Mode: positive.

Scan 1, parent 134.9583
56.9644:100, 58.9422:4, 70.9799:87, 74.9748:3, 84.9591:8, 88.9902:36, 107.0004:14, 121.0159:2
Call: Unknown. Retention 17.5 min.

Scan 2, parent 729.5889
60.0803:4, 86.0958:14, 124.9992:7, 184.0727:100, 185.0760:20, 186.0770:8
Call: SM 36:2;O2, C41H81N2O6P, [M+H]+; sphingomyelin by its class-specific fragments. Retention 17.6 min.
Peak assignments: 184.0727 C5H15NO4P+ | 124.9992 C2H6O4P+ | 86.0958 C5H12N+

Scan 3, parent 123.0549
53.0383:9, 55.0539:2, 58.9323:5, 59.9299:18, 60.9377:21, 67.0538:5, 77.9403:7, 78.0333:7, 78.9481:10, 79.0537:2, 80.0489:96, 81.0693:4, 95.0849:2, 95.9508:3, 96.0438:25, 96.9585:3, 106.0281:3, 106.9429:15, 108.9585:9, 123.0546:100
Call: Best structure, with high confidence: Nicotinamide, NC(=O)c1cccnc1 (C6H6N2O, [M+H]+). Retention 17.5 min.
Peak assignments: 123.0546 precursor | 96.0438 C5H6NO+ (HCN lost) | 80.0489 C5H6N+ (HNCO lost) | 78.0333 C5H4N+ (CH3NO lost) | 67.0538 C5H7+ (CN2O lost) | 53.0383 C4H5+ (C2H2N2O lost)
Chance of each structure for C6H6N2O [M+H]+: 97% Nicotinamide, NC(=O)c1cccnc1 | 3% other

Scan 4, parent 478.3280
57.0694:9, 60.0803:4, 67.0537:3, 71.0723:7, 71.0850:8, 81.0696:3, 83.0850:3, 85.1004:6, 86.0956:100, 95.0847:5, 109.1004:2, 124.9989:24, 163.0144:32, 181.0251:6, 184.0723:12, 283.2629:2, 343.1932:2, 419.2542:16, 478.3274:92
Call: [M+H-H2O]+ of LPC 16:0, C24H50NO7P. Retention 17.6 min.
Peak assignments: 478.3274 precursor | 419.2542 C21H40O6P+ (C3H9N lost) | 184.0723 C5H15NO4P+ | 181.0251 C5H10O5P+ | 163.0144 C5H8O4P+ | 124.9989 C2H6O4P+ | 95.0847 C7H11+ | 86.0956 C5H12N+ | 85.1004 C6H13+ | 71.0850 C5H11+ | 57.0694 C4H9+

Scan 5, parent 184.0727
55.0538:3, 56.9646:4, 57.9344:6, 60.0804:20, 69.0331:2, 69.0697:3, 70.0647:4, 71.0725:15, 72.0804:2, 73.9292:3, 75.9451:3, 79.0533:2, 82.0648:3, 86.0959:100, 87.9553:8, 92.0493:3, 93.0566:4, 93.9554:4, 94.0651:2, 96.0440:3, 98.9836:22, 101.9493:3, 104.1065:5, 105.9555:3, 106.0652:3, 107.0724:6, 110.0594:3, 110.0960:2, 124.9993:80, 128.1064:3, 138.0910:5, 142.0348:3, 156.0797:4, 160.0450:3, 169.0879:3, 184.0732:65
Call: The ion is C5H15NO4P+. May be an in-source fragment. May be an in-source fragment of scan 2. Retention 17.6 min.
Peak assignments: 184.0732 precursor | 124.9993 C2H6O4P+ (C3H9N lost) | 104.1065 C5H14NO+ (HPO3 lost) | 98.9836 H4O4P+ (C5H11N lost) | 86.0959 C5H12N+ (H3PO4 lost) | 70.0647 C4H8N+ | 60.0804 C3H10N+

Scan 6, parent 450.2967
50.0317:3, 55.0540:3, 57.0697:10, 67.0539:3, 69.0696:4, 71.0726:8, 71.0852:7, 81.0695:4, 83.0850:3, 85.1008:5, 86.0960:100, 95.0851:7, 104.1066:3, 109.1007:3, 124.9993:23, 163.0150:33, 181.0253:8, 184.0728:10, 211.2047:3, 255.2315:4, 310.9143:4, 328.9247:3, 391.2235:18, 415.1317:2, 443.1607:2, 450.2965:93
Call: The ion is C22H45NO6P+. Retention 17.5 min.
Peak assignments: 450.2965 precursor | 184.0728 C5H15NO4P+ | 181.0253 C5H10O5P+ | 163.0150 C5H8O4P+ | 124.9993 C2H6O4P+ | 95.0851 C7H11+ | 86.0960 C5H12N+ | 85.1008 C6H13+ | 71.0852 C5H11+ | 69.0696 C5H9+ | 57.0697 C4H9+

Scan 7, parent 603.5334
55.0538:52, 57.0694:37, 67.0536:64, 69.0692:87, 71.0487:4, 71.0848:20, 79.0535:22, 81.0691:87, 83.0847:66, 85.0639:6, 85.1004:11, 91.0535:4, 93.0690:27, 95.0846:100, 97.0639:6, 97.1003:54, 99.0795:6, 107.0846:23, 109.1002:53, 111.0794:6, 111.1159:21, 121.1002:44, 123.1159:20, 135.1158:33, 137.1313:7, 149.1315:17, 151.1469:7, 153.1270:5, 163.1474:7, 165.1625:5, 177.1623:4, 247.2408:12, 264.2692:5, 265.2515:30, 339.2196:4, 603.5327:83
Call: Likely formula C39H72O5 ([M+H-H2O]+, ion C39H71O4+). Likely class: Glycerolipids. Retention 17.6 min.
Peak assignments: 603.5327 precursor | 265.2515 C18H33O+ | 247.2408 C18H31+ | 177.1623 C13H21+ | 165.1625 C12H21+ | 163.1474 C12H19+ | 153.1270 C10H17O+ | 151.1469 C11H19+ | 149.1315 C11H17+ | 137.1313 C10H17+ | 135.1158 C10H15+ | 123.1159 C9H15+ | 121.1002 C9H13+ | 111.1159 C8H15+ | 111.0794 C7H11O+ | 109.1002 C8H13+ | 107.0846 C8H11+ | 99.0795 C6H11O+ | 97.1003 C7H13+ | 97.0639 C6H9O+ | 95.0846 C7H11+ | 93.0690 C7H9+ | 91.0535 C7H7+ | 85.1004 C6H13+ | 85.0639 C5H9O+ | 83.0847 C6H11+ | 81.0691 C6H9+ | 79.0535 C6H7+ | 71.0848 C5H11+ | 69.0692 C5H9+ | 67.0536 C5H7+ | 57.0694 C4H9+ | 55.0538 C4H7+

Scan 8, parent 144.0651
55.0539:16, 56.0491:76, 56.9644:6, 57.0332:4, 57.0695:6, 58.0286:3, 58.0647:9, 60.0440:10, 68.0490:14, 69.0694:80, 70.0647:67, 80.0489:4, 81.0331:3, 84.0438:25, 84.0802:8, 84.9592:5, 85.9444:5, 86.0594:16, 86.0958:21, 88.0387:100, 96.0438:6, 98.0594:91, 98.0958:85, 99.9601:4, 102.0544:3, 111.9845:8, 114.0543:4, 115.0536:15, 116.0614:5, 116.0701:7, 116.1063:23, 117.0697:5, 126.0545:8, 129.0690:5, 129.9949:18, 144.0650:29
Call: The ion is C6H10NO3+. Retention 17.5 min.
Peak assignments: 144.0650 precursor | 126.0545 C6H8NO2+ (H2O lost) | 116.0701 C5H10NO2+ (CO lost) | 98.0594 C5H8NO+ (CH2O2 lost) | 96.0438 C5H6NO+ (CH4O2 lost) | 88.0387 C3H6NO2+ (C3H4O lost) | 86.0594 C4H8NO+ (C2H2O2 lost) | 84.0438 C4H6NO+ (C2H4O2 lost) | 70.0647 C4H8N+ (C2H2O3 lost) | 69.0694 C5H9+ (CHNO3 lost) | 68.0490 C4H6N+ (C2H4O3 lost) | 60.0440 C2H6NO+ (C4H4O2 lost) | 58.0647 C3H8N+ (C3H2O3 lost) | 57.0695 C4H9+ (C2HNO3 lost) | 57.0332 C3H5O+ (C3H5NO2 lost) | 56.0491 C3H6N+ (C3H4O3 lost) | 55.0539 C4H7+ (C2H3NO3 lost)

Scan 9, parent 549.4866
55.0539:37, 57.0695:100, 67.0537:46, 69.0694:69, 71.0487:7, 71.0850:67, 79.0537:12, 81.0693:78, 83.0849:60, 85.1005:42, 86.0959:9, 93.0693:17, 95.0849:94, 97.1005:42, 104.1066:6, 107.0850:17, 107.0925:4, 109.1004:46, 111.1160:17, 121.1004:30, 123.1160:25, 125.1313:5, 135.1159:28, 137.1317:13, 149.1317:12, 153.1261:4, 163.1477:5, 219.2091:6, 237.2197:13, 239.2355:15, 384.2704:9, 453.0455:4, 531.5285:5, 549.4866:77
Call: The ion is C35H65O4+. Retention 17.6 min.
Peak assignments: 549.4866 precursor | 239.2355 C16H31O+ | 237.2197 C16H29O+ | 219.2091 C16H27+ | 163.1477 C12H19+ | 153.1261 C10H17O+ | 149.1317 C11H17+ | 137.1317 C10H17+ | 135.1159 C10H15+ | 125.1313 C9H17+ | 123.1160 C9H15+ | 121.1004 C9H13+ | 111.1160 C8H15+ | 109.1004 C8H13+ | 107.0850 C8H11+ | 97.1005 C7H13+ | 95.0849 C7H11+ | 93.0693 C7H9+ | 85.1005 C6H13+ | 83.0849 C6H11+ | 81.0693 C6H9+ | 79.0537 C6H7+ | 71.0850 C5H11+ | 71.0487 C4H7O+ | 69.0694 C5H9+ | 67.0537 C5H7+ | 57.0695 C4H9+ | 55.0539 C4H7+

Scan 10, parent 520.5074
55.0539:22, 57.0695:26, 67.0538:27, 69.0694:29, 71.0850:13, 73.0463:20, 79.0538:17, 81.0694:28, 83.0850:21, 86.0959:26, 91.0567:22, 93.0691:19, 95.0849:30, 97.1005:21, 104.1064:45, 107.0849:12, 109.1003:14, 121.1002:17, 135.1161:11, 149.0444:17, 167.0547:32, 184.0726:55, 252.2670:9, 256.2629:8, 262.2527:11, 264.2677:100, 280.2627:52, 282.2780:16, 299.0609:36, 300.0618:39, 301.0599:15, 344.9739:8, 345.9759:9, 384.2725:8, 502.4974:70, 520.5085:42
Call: Cer 18:1;O2/16:0, C34H67NO3, [M+H-H2O]+; ceramide by its class-specific fragments. Retention 17.5 min.
Peak assignments: 520.5085 precursor | 282.2780 C18H36NO+ | 280.2627 C18H34NO+ | 264.2677 C18H34N+ | 256.2629 C16H34NO+ | 252.2670 C17H34N+ | 135.1161 C10H15+ | 121.1002 C9H13+ | 109.1003 C8H13+ | 107.0849 C8H11+ | 97.1005 C7H13+ | 95.0849 C7H11+ | 93.0691 C7H9+ | 83.0850 C6H11+ | 81.0694 C6H9+ | 79.0538 C6H7+ | 71.0850 C5H11+ | 69.0694 C5H9+ | 67.0538 C5H7+ | 57.0695 C4H9+ | 55.0539 C4H7+

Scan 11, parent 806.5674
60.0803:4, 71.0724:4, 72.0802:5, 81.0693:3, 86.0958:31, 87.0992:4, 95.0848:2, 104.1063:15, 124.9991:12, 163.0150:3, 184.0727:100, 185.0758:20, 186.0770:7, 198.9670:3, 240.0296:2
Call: Fragments are those of a phosphatidylcholine. Mass fits PC 38:6, C46H80NO8P, as [M+H]+. Retention 17.5 min.
Peak assignments: 184.0727 C5H15NO4P+ | 124.9991 C2H6O4P+ | 104.1063 C5H14NO+ | 86.0958 C5H12N+ | 72.0802 C4H10N+ | 60.0803 C3H10N+

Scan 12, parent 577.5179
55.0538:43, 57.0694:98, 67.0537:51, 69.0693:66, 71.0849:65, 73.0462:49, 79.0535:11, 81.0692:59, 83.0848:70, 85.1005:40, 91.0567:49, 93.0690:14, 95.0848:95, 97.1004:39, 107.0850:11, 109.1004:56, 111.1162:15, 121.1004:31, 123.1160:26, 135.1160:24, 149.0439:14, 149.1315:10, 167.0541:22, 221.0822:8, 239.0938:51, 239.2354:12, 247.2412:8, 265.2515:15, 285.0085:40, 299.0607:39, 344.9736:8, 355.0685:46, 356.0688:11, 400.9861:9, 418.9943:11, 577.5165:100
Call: Tentative composition C37H69O4+. Retention 17.6 min.
Peak assignments: 577.5165 precursor | 265.2515 C18H33O+ | 247.2412 C18H31+ | 239.2354 C16H31O+ | 149.1315 C11H17+ | 135.1160 C10H15+ | 123.1160 C9H15+ | 121.1004 C9H13+ | 111.1162 C8H15+ | 109.1004 C8H13+ | 107.0850 C8H11+ | 97.1004 C7H13+ | 95.0848 C7H11+ | 93.0690 C7H9+ | 85.1005 C6H13+ | 83.0848 C6H11+ | 81.0692 C6H9+ | 79.0535 C6H7+ | 71.0849 C5H11+ | 69.0693 C5H9+ | 67.0537 C5H7+ | 57.0694 C4H9+ | 55.0538 C4H7+

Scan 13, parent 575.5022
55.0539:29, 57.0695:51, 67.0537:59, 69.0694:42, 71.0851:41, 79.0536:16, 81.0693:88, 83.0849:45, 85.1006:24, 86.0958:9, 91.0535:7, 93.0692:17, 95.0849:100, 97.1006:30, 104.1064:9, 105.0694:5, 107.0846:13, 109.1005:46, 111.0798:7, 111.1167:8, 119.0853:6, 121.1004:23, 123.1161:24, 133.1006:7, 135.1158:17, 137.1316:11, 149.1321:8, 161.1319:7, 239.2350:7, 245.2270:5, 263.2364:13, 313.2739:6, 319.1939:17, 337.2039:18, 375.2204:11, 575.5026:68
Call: Likely formula C37H68O5 ([M+H-H2O]+, ion C37H67O4+). Retention 17.5 min.
Peak assignments: 575.5026 precursor | 239.2350 C16H31O+ | 161.1319 C12H17+ | 149.1321 C11H17+ | 137.1316 C10H17+ | 135.1158 C10H15+ | 133.1006 C10H13+ | 123.1161 C9H15+ | 121.1004 C9H13+ | 119.0853 C9H11+ | 111.1167 C8H15+ | 111.0798 C7H11O+ | 109.1005 C8H13+ | 107.0846 C8H11+ | 105.0694 C8H9+ | 97.1006 C7H13+ | 95.0849 C7H11+ | 93.0692 C7H9+ | 91.0535 C7H7+ | 85.1006 C6H13+ | 83.0849 C6H11+ | 81.0693 C6H9+ | 79.0536 C6H7+ | 71.0851 C5H11+ | 69.0694 C5H9+ | 67.0537 C5H7+ | 57.0695 C4H9+ | 55.0539 C4H7+

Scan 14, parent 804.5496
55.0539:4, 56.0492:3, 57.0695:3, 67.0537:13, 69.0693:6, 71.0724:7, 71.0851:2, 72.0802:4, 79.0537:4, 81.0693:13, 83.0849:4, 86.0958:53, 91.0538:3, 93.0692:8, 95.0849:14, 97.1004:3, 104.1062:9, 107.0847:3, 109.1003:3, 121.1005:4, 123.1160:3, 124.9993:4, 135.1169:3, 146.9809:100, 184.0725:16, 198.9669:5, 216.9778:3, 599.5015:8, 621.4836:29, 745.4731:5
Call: Likely formula C44H80NO8P ([M+Na]+, ion C44H80NNaO8P+). Retention 17.5 min.
Peak assignments: 745.4731 C41H71NaO8P+ (C3H9N lost) | 599.5015 C39H67O4+ | 146.9809 C2H5NaO4P+ | 121.1005 C9H13+ | 104.1062 C5H14NO+ | 95.0849 C7H11+ | 93.0692 C7H9+ | 86.0958 C5H12N+ | 83.0849 C6H11+ | 81.0693 C6H9+ | 72.0802 C4H10N+ | 69.0693 C5H9+ | 67.0537 C5H7+ | 55.0539 C4H7+

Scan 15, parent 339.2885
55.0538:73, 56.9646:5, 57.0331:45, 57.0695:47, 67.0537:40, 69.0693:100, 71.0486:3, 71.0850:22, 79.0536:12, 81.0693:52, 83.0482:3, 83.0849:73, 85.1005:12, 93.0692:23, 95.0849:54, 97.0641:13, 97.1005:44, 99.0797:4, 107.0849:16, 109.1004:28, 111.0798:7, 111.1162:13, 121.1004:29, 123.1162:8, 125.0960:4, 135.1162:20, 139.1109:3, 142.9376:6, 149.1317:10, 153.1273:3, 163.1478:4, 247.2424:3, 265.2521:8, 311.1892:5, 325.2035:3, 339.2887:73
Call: The ion is C21H39O3+. May be an in-source fragment. Retention 17.6 min.
Peak assignments: 339.2887 precursor | 163.1478 C12H19+ | 149.1317 C11H17+ | 135.1162 C10H15+ | 125.0960 C8H13O+ | 123.1162 C9H15+ | 121.1004 C9H13+ | 111.1162 C8H15+ | 111.0798 C7H11O+ | 109.1004 C8H13+ | 107.0849 C8H11+ | 99.0797 C6H11O+ | 97.1005 C7H13+ | 97.0641 C6H9O+ | 95.0849 C7H11+ | 93.0692 C7H9+ | 85.1005 C6H13+ | 83.0849 C6H11+ | 81.0693 C6H9+ | 79.0536 C6H7+ | 71.0850 C5H11+ | 69.0693 C5H9+ | 67.0537 C5H7+ | 57.0695 C4H9+ | 57.0331 C3H5O+ | 55.0538 C4H7+

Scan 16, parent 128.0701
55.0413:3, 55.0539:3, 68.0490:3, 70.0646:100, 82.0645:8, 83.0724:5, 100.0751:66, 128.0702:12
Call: The ion is C6H10NO2+. Retention 17.6 min.
Peak assignments: 128.0702 precursor | 100.0751 C5H10NO+ (CO lost) | 82.0645 C5H8N+ (CH2O2 lost) | 70.0646 C4H8N+ (C2H2O2 lost)
Chance of each structure for C6H9NO2 [M+H]+: 21% 5,6,7,7a-tetrahydro-3H-pyrrolo[1,2-c][1,3]oxazol-1-one, O=C1OCN2CCCC12 | 79% other

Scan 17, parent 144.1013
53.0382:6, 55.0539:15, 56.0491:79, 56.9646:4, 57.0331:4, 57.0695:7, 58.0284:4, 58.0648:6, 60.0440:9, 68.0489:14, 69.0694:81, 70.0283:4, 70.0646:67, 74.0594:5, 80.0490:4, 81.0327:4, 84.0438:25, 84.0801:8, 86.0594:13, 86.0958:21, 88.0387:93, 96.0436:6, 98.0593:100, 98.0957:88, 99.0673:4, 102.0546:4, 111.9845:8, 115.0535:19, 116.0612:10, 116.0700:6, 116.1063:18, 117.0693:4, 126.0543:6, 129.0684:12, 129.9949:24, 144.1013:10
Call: The ion is C7H14NO2+. Retention 17.6 min.
Peak assignments: 144.1013 precursor | 116.1063 C6H14NO+ (CO lost) | 116.0700 C5H10NO2+ (C2H4 lost) | 98.0957 C6H12N+ (CH2O2 lost) | 98.0593 C5H8NO+ (C2H6O lost) | 96.0436 C5H6NO+ (C2H8O lost) | 88.0387 C3H6NO2+ (C4H8 lost) | 86.0958 C5H12N+ (C2H2O2 lost) | 86.0594 C4H8NO+ (C3H6O lost) | 84.0801 C5H10N+ (C2H4O2 lost) | 84.0438 C4H6NO+ (C3H8O lost) | 74.0594 C3H8NO+ (C4H6O lost) | 70.0646 C4H8N+ (C3H6O2 lost) | 69.0694 C5H9+ (C2H5NO2 lost) | 68.0489 C4H6N+ (C3H8O2 lost) | 60.0440 C2H6NO+ (C5H8O lost) | 58.0648 C3H8N+ (C4H6O2 lost) | 57.0695 C4H9+ (C3H5NO2 lost) | 56.0491 C3H6N+ (C4H8O2 lost) | 55.0539 C4H7+ (C3H7NO2 lost) | 53.0382 C4H5+ (C3H9NO2 lost)

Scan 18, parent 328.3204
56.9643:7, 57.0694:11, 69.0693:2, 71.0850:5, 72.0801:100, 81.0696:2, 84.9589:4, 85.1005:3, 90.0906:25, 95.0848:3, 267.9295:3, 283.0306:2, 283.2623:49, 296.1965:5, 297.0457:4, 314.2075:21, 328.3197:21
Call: Likely formula C20H41NO2 ([M+H]+, ion C20H42NO2+). Likely class: Fatty Acyls. Retention 17.5 min.
Peak assignments: 328.3197 precursor | 283.2623 C18H35O2+ (C2H7N lost) | 90.0906 C4H12NO+ | 72.0801 C4H10N+ | 71.0850 C5H11+ | 57.0694 C4H9+

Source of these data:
Organism or sample type: Homo sapiens
MS platform: Orbitrap Fusion Lumos
Extract: cold ethanol protein precipitation
Method: C18 HSS T3, positive mode
Material: plasma (NIST SRM 1950)
Study: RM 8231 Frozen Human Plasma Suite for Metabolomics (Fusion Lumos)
